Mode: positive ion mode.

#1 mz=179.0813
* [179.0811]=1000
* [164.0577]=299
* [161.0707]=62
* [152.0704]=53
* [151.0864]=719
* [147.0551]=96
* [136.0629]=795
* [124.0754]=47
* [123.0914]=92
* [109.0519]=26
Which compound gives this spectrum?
The ion is C9H11N2O2+. Eluted at 432 s.
Peak assignments: m/z 123.0914 C7H11N2+ (C2O2 lost); m/z 124.0754 C7H10NO+ (C2HNO lost); m/z 136.0629 C7H8N2O+•; m/z 147.0551 C8H7N2O+ (CH4O lost); m/z 151.0864 C8H11N2O+ (CO lost); m/z 152.0704 C8H10NO2+ (HCN lost); m/z 161.0707 C9H9N2O+ (H2O lost); m/z 164.0577 C8H8N2O2+•; m/z 179.0811 C9H11N2O2+ (precursor)

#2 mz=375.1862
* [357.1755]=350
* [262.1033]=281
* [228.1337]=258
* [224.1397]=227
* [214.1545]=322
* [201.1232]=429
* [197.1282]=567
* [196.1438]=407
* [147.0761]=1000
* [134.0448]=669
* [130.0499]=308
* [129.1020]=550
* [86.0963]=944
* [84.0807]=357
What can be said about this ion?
Likely formula C15H26N4O7 ([M+H]+, ion C15H27N4O7+). Eluted at 425 s.
Ranked candidates for C15H26N4O7 [M+H]+: Gln-Leu-Asp, CC(C)CC(NC(=O)C(N)CCC(N)=O)C(=O)NC(CC(=O)O)C(=O)O (44%); Gln-Ile-Asp, CCC(C)C(NC(=O)C(N)CCC(N)=O)C(=O)NC(CC(=O)O)C(=O)O (4%); other (52%)
Peak assignments: m/z 84.0807 C5H10N+; m/z 86.0963 C5H12N+; m/z 129.1020 C6H13N2O+; m/z 130.0499 C5H8NO3+; m/z 134.0448 C4H8NO4+; m/z 147.0761 C5H11N2O3+; m/z 196.1438 C10H18N3O+; m/z 197.1282 C10H17N2O2+; m/z 201.1232 C9H17N2O3+; m/z 214.1545 C10H20N3O2+; m/z 224.1397 C11H18N3O2+; m/z 228.1337 C10H18N3O3+; m/z 262.1033 C9H16N3O6+; m/z 357.1755 C15H25N4O6+ (H2O lost)

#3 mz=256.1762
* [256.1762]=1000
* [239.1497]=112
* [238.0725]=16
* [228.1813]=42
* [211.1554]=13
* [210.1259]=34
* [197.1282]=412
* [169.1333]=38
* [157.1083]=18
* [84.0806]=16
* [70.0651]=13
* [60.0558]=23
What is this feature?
Likely formula C11H21N5O2 ([M+H]+, ion C11H22N5O2+). Class: Carboxylic acids and derivatives. Eluted at 429 s.
Ranked candidates for C11H21N5O2 [M+H]+: CC(C)C1NC(=O)C(CCCNC(=N)N)NC1=O (in silico) (15%); other (85%)
Peak assignments: m/z 157.1083 C6H13N4O+ (C5H9NO lost); m/z 169.1333 C9H17N2O+ (C2H5N3O lost); m/z 197.1282 C10H17N2O2+ (CH5N3 lost); m/z 228.1813 C10H22N5O+ (CO lost); m/z 239.1497 C11H19N4O2+ (NH3 lost); m/z 256.1762 C11H22N5O2+ (precursor)

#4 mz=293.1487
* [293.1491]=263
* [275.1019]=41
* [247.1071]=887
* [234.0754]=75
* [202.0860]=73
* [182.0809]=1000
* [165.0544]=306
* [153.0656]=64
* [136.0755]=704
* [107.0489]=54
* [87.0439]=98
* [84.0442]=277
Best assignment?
The ion is C15H21N2O4+. Class: Carboxylic acids and derivatives. Eluted at 432 s.
Peak assignments: m/z 84.0442 C4H6NO+; m/z 87.0439 C4H7O2+; m/z 107.0489 C7H7O+; m/z 136.0755 C8H10NO+; m/z 153.0656 C7H9N2O2+; m/z 165.0544 C9H9O3+; m/z 182.0809 C9H12NO3+; m/z 202.0860 C12H12NO2+ (C3H9NO2 lost); m/z 234.0754 C12H12NO4+ (C3H9N lost); m/z 247.1071 C13H15N2O3+ (C2H6O lost); m/z 293.1491 C15H21N2O4+ (precursor)

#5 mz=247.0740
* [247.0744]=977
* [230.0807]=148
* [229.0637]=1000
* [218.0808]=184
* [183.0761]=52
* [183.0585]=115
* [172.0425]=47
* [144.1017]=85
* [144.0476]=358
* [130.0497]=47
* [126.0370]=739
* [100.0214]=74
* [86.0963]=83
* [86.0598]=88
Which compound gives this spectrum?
Tentative composition C9H15N2O4S+. Class: Carboxylic acids and derivatives. Eluted at 440 s.
Peak assignments: m/z 86.0598 C4H8NO+; m/z 86.0963 C5H12N+; m/z 100.0214 C4H6NS+; m/z 126.0370 C6H8NS+; m/z 130.0497 C5H8NO3+; m/z 144.0476 C6H10NOS+; m/z 144.1017 C7H14NO2+; m/z 172.0425 C7H10NO2S+ (C2H5NO2 lost); m/z 183.0585 C8H11N2OS+ (CH2O2 + H2O lost); m/z 183.0761 C8H11N2O3+ (CH4OS lost); m/z 229.0637 C9H13N2O3S+ (H2O lost); m/z 247.0744 C9H15N2O4S+ (precursor)

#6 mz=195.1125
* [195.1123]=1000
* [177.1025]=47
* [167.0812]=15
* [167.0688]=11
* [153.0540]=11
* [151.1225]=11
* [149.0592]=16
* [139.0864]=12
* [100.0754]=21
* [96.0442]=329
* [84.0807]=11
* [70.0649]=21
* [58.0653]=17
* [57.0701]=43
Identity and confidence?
The ion is C10H15N2O2+. Eluted at 441 s.
Peak assignments: m/z 57.0701 C4H9+; m/z 58.0653 C3H8N+; m/z 70.0649 C4H8N+; m/z 96.0442 C5H6NO+ (C5H9NO lost); m/z 100.0754 C5H10NO+ (C5H5NO lost); m/z 149.0592 C9H9O2+ (CH6N2 lost); m/z 167.0812 C8H11N2O2+ (C2H4 lost); m/z 177.1025 C10H13N2O+ (H2O lost); m/z 195.1123 C10H15N2O2+ (precursor)

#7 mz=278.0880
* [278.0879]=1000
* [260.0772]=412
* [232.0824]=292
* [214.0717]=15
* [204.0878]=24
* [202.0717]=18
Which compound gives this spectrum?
Tentative composition C11H12N5O4+. Eluted at 435 s.
Peak assignments: m/z 202.0717 C9H8N5O+ (C2H4O3 lost); m/z 204.0878 C9H10N5O+ (C2H2O3 lost); m/z 232.0824 C10H10N5O2+ (CH2O2 lost); m/z 260.0772 C11H10N5O3+ (H2O lost); m/z 278.0879 C11H12N5O4+ (precursor)

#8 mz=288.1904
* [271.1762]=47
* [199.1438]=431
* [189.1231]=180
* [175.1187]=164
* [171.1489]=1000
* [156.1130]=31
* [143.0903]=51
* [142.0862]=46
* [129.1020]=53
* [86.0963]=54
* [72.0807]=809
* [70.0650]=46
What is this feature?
Likely formula C13H25N3O4 ([M+H]+, ion C13H26N3O4+). Eluted at 441 s.
Ranked candidates for C13H25N3O4 [M+H]+: Val-Val-Ala, CC(NC(=O)C(NC(=O)C(N)C(C)C)C(C)C)C(=O)O (27%); Val-Ala-Val, CC(NC(=O)C(N)C(C)C)C(=O)NC(C(=O)O)C(C)C (7%); other (66%)
Peak assignments: m/z 70.0650 C4H8N+; m/z 72.0807 C4H10N+; m/z 86.0963 C5H12N+; m/z 129.1020 C6H13N2O+; m/z 142.0862 C7H12NO2+; m/z 171.1489 C9H19N2O+; m/z 189.1231 C8H17N2O3+ (C5H9NO lost); m/z 199.1438 C10H19N2O2+ (C3H7NO2 lost)

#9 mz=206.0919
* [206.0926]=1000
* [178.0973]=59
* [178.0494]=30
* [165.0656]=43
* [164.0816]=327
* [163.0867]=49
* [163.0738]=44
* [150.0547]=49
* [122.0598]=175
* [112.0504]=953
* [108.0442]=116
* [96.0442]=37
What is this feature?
Tentative composition C10H12N3O2+. Eluted at 428 s.
Peak assignments: m/z 108.0442 C6H6NO+ (C4H6N2O lost); m/z 112.0504 C4H6N3O+ (C6H6O lost); m/z 122.0598 C7H8NO+ (C3H4N2O lost); m/z 150.0547 C8H8NO2+ (C2H4N2 lost); m/z 163.0867 C9H11N2O+ (HNCO lost); m/z 164.0816 C8H10N3O+ (C2H2O lost); m/z 165.0656 C8H9N2O2+ (C2H3N lost); m/z 178.0973 C9H12N3O+ (CO lost); m/z 206.0926 C10H12N3O2+ (precursor)

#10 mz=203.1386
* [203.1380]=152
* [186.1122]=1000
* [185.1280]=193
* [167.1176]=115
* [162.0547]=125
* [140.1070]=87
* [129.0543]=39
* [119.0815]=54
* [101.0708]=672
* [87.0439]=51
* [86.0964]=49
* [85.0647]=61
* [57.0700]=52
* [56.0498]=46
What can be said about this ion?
The ion is C9H19N2O3+. Class: Carboxylic acids and derivatives. Eluted at 434 s.
Peak assignments: m/z 56.0498 C3H6N+; m/z 57.0700 C4H9+; m/z 85.0647 C5H9O+; m/z 86.0964 C5H12N+; m/z 87.0439 C4H7O2+; m/z 101.0708 C4H9N2O+; m/z 119.0815 C4H11N2O2+ (C5H8O lost); m/z 140.1070 C8H14NO+ (CH5NO2 lost); m/z 167.1176 C9H15N2O+ (2 H2O lost); m/z 185.1280 C9H17N2O2+ (H2O lost); m/z 186.1122 C9H16NO3+ (NH3 lost); m/z 203.1380 C9H19N2O3+ (precursor)

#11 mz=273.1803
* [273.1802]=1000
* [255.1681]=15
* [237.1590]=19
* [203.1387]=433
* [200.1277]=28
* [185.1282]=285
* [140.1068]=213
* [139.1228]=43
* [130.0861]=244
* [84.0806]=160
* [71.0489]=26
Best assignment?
Level 3: related to the [M+H]+ ion of Lys-C4:0, CCCC(=O)NC(CCCCN)C(=O)O, with +C3H4O (+56.0262 Da). Ion C13H25N2O4+, neutral C13H24N2O4. The scaffold is a hypothesis. Eluted at 436 s.
Peak assignments: m/z 71.0489 C4H7O+; m/z 84.0806 C5H10N+; m/z 130.0861 C6H12NO2+; m/z 140.1068 C8H14NO+; m/z 185.1282 C9H17N2O2+ (C4H8O2 lost); m/z 200.1277 C10H18NO3+ (C3H7NO lost); m/z 203.1387 C9H19N2O3+ (C4H6O lost); m/z 237.1590 C13H21N2O2+ (2 H2O lost); m/z 273.1802 C13H25N2O4+ (precursor)

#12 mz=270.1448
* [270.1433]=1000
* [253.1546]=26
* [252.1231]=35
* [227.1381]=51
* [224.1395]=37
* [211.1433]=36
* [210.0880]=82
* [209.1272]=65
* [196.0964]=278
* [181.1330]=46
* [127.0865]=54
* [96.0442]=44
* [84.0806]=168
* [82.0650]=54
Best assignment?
The ion is C12H20N3O4+. Eluted at 429 s.
Peak assignments: m/z 82.0650 C5H8N+; m/z 84.0806 C5H10N+; m/z 96.0442 C5H6NO+; m/z 127.0865 C6H11N2O+; m/z 181.1330 C10H17N2O+ (C2H3NO3 lost); m/z 196.0964 C10H14NO3+ (C2H6N2O lost); m/z 209.1272 C11H17N2O2+ (CH3NO2 lost); m/z 210.0880 C11H14O4+•; m/z 211.1433 C11H19N2O2+ (CHNO2 lost); m/z 224.1395 C11H18N3O2+ (CH2O2 lost); m/z 227.1381 C11H19N2O3+ (HNCO lost); m/z 270.1433 C12H20N3O4+ (precursor)

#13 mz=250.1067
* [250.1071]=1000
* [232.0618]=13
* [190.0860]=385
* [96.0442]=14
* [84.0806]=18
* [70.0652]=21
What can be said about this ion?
Tentative composition C13H16NO4+. Eluted at 436 s.
Peak assignments: m/z 70.0652 C4H8N+; m/z 84.0806 C5H10N+; m/z 190.0860 C11H12NO2+ (C2H4O2 lost); m/z 250.1071 C13H16NO4+ (precursor)

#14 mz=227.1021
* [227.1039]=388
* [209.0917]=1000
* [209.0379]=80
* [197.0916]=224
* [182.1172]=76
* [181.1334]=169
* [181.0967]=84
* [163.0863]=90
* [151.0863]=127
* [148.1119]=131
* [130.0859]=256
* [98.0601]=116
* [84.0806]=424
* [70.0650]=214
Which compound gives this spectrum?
Likely formula C10H14N2O4 ([M+H]+, ion C10H15N2O4+). Eluted at 427 s.
Ranked candidates for C10H14N2O4 [M+H]+: Cyclo(Pro-Glu), O=C(O)CCC1NC(=O)C2CCCN2C1=O (12%); O=C(O)CCC1=NCC(CCC(=O)O)=NC1 (5%); other (83%)
Peak assignments: m/z 70.0650 C4H8N+; m/z 84.0806 C5H10N+; m/z 98.0601 C5H8NO+; m/z 130.0859 C6H12NO2+ (C4H3NO2 lost); m/z 151.0863 C8H11N2O+ (C2H4O3 lost); m/z 163.0863 C9H11N2O+ (CH2O2 + H2O lost); m/z 181.0967 C9H13N2O2+ (CH2O2 lost); m/z 197.0916 C9H13N2O3+ (CH2O lost); m/z 209.0917 C10H13N2O3+ (H2O lost); m/z 227.1039 C10H15N2O4+ (precursor)

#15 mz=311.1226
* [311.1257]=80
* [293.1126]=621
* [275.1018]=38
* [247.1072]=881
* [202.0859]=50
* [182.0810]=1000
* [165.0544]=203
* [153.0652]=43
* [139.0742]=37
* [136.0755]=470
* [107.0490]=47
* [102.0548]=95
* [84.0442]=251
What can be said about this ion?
Level 2: alpha-Glutamyl-Tyrosine | C14H18N2O6 | [M+H]+ | NC(CCC(=O)O)C(O)=NC(Cc1ccc(O)cc1)C(=O)O. (Organic acids and derivatives > Carboxylic acids and derivatives). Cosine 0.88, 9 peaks. Eluted at 431 s.
Peak assignments: m/z 84.0442 C4H6NO+; m/z 102.0548 C4H8NO2+; m/z 136.0755 C8H10NO+ tyrosine immonium; m/z 153.0652 C7H9N2O2+; m/z 165.0544 C9H9O3+; m/z 182.0810 C9H12NO3+; m/z 202.0859 C12H12NO2+; m/z 247.1072 C13H15N2O3+ (CH2O2 + H2O lost); m/z 293.1126 C14H17N2O5+ (H2O lost); m/z 311.1257 C14H19N2O6+ (precursor)

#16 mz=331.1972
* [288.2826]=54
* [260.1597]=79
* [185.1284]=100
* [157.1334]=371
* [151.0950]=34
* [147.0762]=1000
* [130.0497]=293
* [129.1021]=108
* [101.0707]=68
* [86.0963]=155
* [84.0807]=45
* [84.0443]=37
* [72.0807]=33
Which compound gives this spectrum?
Likely formula C14H26N4O5 ([M+H]+, ion C14H27N4O5+). Class: Polypeptides. Eluted at 427 s.
Ranked candidates for C14H26N4O5 [M+H]+: Ala-Leu-Gln, CC(C)CC(NC(=O)C(C)N)C(=O)NC(CCC(N)=O)C(=O)O (25%); Ala-Ile-Gln, CCC(C)C(NC(=O)C(C)N)C(=O)NC(CCC(N)=O)C(=O)O (11%); other (64%)
Peak assignments: m/z 84.0807 C5H10N+; m/z 86.0963 C5H12N+; m/z 101.0707 C4H9N2O+; m/z 129.1021 C6H13N2O+; m/z 130.0497 C5H8NO3+; m/z 147.0762 C5H11N2O3+; m/z 157.1334 C8H17N2O+; m/z 185.1284 C9H17N2O2+; m/z 260.1597 C11H22N3O4+ (C3H5NO lost)

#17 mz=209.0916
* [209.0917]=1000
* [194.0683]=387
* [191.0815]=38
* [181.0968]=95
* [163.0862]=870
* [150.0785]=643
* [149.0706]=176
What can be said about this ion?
The ion is C10H13N2O3+. Eluted at 422 s.
Peak assignments: m/z 149.0706 C8H9N2O+ (C2H4O2 lost); m/z 150.0785 C8H10N2O+•; m/z 163.0862 C9H11N2O+ (CH2O2 lost); m/z 181.0968 C9H13N2O2+ (CO lost); m/z 191.0815 C10H11N2O2+ (H2O lost); m/z 194.0683 C9H10N2O3+•; m/z 209.0917 C10H13N2O3+ (precursor)

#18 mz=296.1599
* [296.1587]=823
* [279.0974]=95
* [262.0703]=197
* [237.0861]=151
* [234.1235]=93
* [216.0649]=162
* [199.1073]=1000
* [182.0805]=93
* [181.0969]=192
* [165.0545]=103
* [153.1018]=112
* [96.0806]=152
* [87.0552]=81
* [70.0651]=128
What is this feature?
Likely formula C14H21N3O4 ([M+H]+, ion C14H22N3O4+). Class: Carboxylic acids and derivatives. Eluted at 421 s.
Peak assignments: m/z 70.0651 C4H8N+; m/z 87.0552 C3H7N2O+; m/z 96.0806 C6H10N+; m/z 153.1018 C8H13N2O+; m/z 165.0545 C9H9O3+; m/z 181.0969 C9H13N2O2+; m/z 182.0805 C9H12NO3+; m/z 199.1073 C9H15N2O3+ (C5H7NO lost); m/z 234.1235 C12H16N3O2+ (C2H6O2 lost); m/z 237.0861 C11H13N2O4+ (C3H9N lost); m/z 296.1587 C14H22N3O4+ (precursor)

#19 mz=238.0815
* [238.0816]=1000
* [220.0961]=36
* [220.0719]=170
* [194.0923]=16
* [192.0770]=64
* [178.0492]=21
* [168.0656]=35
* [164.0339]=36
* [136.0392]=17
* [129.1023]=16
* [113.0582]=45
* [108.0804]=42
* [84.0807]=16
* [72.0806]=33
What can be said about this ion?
Likely formula C10H11N3O4 ([M+H]+, ion C10H12N3O4+). Eluted at 423 s.
Peak assignments: m/z 108.0804 C7H10N+; m/z 136.0392 C7H6NO2+; m/z 164.0339 C8H6NO3+ (C2H6N2O lost); m/z 168.0656 C8H10NO3+ (C2H2N2O lost); m/z 178.0492 C9H8NO3+ (CH4N2O lost); m/z 192.0770 C9H10N3O2+ (CH2O2 lost); m/z 194.0923 C9H12N3O2+ (CO2 lost); m/z 220.0719 C10H10N3O3+ (H2O lost); m/z 238.0816 C10H12N3O4+ (precursor)

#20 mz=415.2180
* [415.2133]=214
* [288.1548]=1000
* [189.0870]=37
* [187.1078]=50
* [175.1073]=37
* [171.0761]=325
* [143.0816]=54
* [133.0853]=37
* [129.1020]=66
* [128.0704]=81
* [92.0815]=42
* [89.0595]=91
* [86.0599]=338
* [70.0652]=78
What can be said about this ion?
Likely formula C18H30N4O7 ([M+H]+, ion C18H31N4O7+). Class: Carboxylic acids and derivatives. Eluted at 433 s.
Peak assignments: m/z 70.0652 C4H8N+; m/z 86.0599 C4H8NO+; m/z 89.0595 C4H9O2+; m/z 128.0704 C6H10NO2+; m/z 129.1020 C6H13N2O+; m/z 143.0816 C6H11N2O2+; m/z 171.0761 C7H11N2O3+; m/z 187.1078 C8H15N2O3+; m/z 288.1548 C12H22N3O5+; m/z 415.2133 C18H31N4O7+ (precursor)

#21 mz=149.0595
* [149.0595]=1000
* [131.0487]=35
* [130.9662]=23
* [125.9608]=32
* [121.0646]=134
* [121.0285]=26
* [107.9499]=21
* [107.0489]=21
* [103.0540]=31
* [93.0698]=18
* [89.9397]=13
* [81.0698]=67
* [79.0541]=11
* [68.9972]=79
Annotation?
The ion is C9H9O2+. Eluted at 440 s.
Peak assignments: m/z 68.9972 C3HO2+ (C6H8 lost); m/z 79.0541 C6H7+ (C3H2O2 lost); m/z 93.0698 C7H9+ (C2O2 lost); m/z 103.0540 C8H7+ (CH2O2 lost); m/z 107.0489 C7H7O+ (C2H2O lost); m/z 121.0285 C7H5O2+ (C2H4 lost); m/z 121.0646 C8H9O+ (CO lost); m/z 131.0487 C9H7O+ (H2O lost); m/z 149.0595 C9H9O2+ (precursor)

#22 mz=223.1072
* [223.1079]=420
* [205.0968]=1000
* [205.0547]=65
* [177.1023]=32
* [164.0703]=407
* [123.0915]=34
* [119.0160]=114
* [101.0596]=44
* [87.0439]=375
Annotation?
The ion is C11H15N2O3+. Eluted at 441 s.
Peak assignments: m/z 87.0439 C4H7O2+; m/z 101.0596 C5H9O2+; m/z 164.0703 C9H10NO2+ (C2H5NO lost); m/z 205.0968 C11H13N2O2+ (H2O lost); m/z 223.1079 C11H15N2O3+ (precursor)

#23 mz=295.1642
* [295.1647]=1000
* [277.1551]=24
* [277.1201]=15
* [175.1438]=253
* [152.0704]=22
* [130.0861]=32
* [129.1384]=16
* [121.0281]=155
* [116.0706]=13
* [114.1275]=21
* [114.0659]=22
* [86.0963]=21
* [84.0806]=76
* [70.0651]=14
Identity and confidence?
Likely formula C15H22N2O4 ([M+H]+, ion C15H23N2O4+). Eluted at 440 s.
Peak assignments: m/z 70.0651 C4H8N+; m/z 84.0806 C5H10N+; m/z 86.0963 C5H12N+; m/z 114.1275 C7H16N+; m/z 116.0706 C5H10NO2+; m/z 121.0281 C7H5O2+; m/z 129.1384 C7H17N2+; m/z 130.0861 C6H12NO2+; m/z 152.0704 C8H10NO2+; m/z 175.1438 C8H19N2O2+; m/z 277.1551 C15H21N2O3+ (H2O lost); m/z 295.1647 C15H23N2O4+ (precursor)

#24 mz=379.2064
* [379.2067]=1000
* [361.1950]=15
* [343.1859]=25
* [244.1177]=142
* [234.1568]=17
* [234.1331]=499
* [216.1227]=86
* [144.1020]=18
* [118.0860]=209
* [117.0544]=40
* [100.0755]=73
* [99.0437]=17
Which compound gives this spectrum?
Likely formula C16H30N2O8 ([M+H]+, ion C16H31N2O8+). Eluted at 436 s.
Peak assignments: m/z 100.0755 C5H10NO+; m/z 117.0544 C5H9O3+; m/z 118.0860 C5H12NO2+; m/z 216.1227 C10H18NO4+; m/z 234.1331 C10H20NO5+; m/z 244.1177 C11H18NO5+; m/z 343.1859 C16H27N2O6+ (2 H2O lost); m/z 379.2067 C16H31N2O8+ (precursor)

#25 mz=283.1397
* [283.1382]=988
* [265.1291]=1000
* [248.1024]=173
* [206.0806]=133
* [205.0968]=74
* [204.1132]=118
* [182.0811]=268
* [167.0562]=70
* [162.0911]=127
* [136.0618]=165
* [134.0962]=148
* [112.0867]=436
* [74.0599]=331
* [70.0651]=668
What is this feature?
Likely formula C12H18N4O4 ([M+H]+, ion C12H19N4O4+). Class: Carboxylic acids and derivatives. Eluted at 427 s.
Ranked candidates for C12H18N4O4 [M+H]+: N=C(N)NCCCC(C(=O)O)n1c(C=O)ccc1CO (in silico) (13%); NC(N)=NCCCC(N=Cc1ccc(CO)o1)C(=O)O (9%); other (78%)
Peak assignments: m/z 70.0651 C4H8N+; m/z 74.0599 C3H8NO+; m/z 112.0867 C5H10N3+; m/z 134.0962 C9H12N+; m/z 162.0911 C10H12NO+; m/z 167.0562 C6H7N4O2+; m/z 182.0811 C9H12NO3+; m/z 204.1132 C11H14N3O+ (CH5NO3 lost); m/z 205.0968 C11H13N2O2+ (CH6N2O2 lost); m/z 206.0806 C11H12NO3+ (CH7N3O lost); m/z 248.1024 C12H14N3O3+ (H2O + NH3 lost); m/z 265.1291 C12H17N4O3+ (H2O lost); m/z 283.1382 C12H19N4O4+ (precursor)

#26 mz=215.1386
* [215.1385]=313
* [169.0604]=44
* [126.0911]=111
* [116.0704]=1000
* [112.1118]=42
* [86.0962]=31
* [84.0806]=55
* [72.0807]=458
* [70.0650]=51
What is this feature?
[M+H]+, C10H18N2O3, CC(C)C(N)C(=O)N1CCCC1C(=O)O, Valylproline [level 2]. Belongs to Organic acids and derivatives > Carboxylic acids and derivatives. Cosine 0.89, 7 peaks. Eluted at 430 s.
Peak assignments: m/z 70.0650 C4H8N+ pyrrolinium (proline/pyrrolidine immonium); m/z 72.0807 C4H10N+ valine immonium; m/z 84.0806 C5H10N+; m/z 86.0962 C5H12N+; m/z 116.0704 C5H10NO2+ (C5H9NO lost); m/z 215.1385 C10H19N2O3+ (precursor)

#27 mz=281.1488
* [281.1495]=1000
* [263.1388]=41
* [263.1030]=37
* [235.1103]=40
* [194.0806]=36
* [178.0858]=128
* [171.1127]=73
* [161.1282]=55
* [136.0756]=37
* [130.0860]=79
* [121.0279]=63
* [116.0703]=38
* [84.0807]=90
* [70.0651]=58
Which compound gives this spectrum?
Tentative composition C14H21N2O4+. Eluted at 434 s.
Peak assignments: m/z 70.0651 C4H8N+; m/z 84.0807 C5H10N+; m/z 116.0703 C5H10NO2+; m/z 121.0279 C7H5O2+; m/z 130.0860 C6H12NO2+; m/z 136.0756 C8H10NO+; m/z 161.1282 C7H17N2O2+; m/z 171.1127 C8H15N2O2+; m/z 178.0858 C10H12NO2+; m/z 194.0806 C10H12NO3+ (C4H9NO lost); m/z 263.1388 C14H19N2O3+ (H2O lost); m/z 281.1495 C14H21N2O4+ (precursor)

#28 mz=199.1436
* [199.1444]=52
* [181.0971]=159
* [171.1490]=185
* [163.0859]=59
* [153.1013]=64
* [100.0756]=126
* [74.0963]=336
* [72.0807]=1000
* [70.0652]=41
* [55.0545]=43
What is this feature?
The ion is C10H19N2O2+. Eluted at 437 s.
Ranked candidates: 3,6-Diisopropylpiperazine-2,5-dione, CC(C)C1NC(=O)C(C(C)C)NC1=O as [M+H]+ (18%); 3-propan-2-yl-6-propylpiperazine-2,5-dione, CCCC1NC(=O)C(C(C)C)NC1=O as [M+H]+ (4%); Valylvaline, CC(C)C(N)C(=O)NC(C(=O)O)C(C)C as [M+H-H2O]+ (4%); other (74%)
Peak assignments: m/z 55.0545 C4H7+; m/z 70.0652 C4H8N+; m/z 72.0807 C4H10N+; m/z 74.0963 C4H12N+; m/z 100.0756 C5H10NO+ (C5H9NO lost); m/z 153.1013 C8H13N2O+ (C2H6O lost); m/z 171.1490 C9H19N2O+ (CO lost); m/z 199.1444 C10H19N2O2+ (precursor)

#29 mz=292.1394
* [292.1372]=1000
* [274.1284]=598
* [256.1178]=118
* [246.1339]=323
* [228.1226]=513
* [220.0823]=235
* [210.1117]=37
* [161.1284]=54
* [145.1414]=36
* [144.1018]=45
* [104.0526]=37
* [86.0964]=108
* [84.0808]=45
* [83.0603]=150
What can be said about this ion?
Likely formula C12H21NO7 ([M+H]+, ion C12H22NO7+). Class: Carboxylic acids and derivatives. Eluted at 425 s.
Peak assignments: m/z 84.0808 C5H10N+; m/z 86.0964 C5H12N+; m/z 144.1018 C7H14NO2+; m/z 210.1117 C11H16NO3+ (CH6O4 lost); m/z 228.1226 C11H18NO4+ (CH2O2 + H2O lost); m/z 246.1339 C11H20NO5+ (CH2O2 lost); m/z 256.1178 C12H18NO5+ (2 H2O lost); m/z 274.1284 C12H20NO6+ (H2O lost); m/z 292.1372 C12H22NO7+ (precursor)

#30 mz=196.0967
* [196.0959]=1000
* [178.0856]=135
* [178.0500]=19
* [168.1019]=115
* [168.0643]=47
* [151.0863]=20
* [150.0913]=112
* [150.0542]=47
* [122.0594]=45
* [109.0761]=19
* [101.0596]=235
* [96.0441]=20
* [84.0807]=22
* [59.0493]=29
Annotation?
The ion is C10H14NO3+. Eluted at 435 s.
Peak assignments: m/z 59.0493 C3H7O+; m/z 84.0807 C5H10N+; m/z 96.0441 C5H6NO+; m/z 101.0596 C5H9O2+ (C5H5NO lost); m/z 122.0594 C7H8NO+ (C3H6O2 lost); m/z 150.0542 C8H8NO2+ (C2H6O lost); m/z 150.0913 C9H12NO+ (CH2O2 lost); m/z 168.0643 C8H10NO3+ (C2H4 lost); m/z 168.1019 C9H14NO2+ (CO lost); m/z 178.0856 C10H12NO2+ (H2O lost); m/z 196.0959 C10H14NO3+ (precursor)

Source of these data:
Organism: Homo sapiens
Method: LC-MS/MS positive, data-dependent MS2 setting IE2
Treatment: omnivore diet
Extract: wet
Material: stool
Project: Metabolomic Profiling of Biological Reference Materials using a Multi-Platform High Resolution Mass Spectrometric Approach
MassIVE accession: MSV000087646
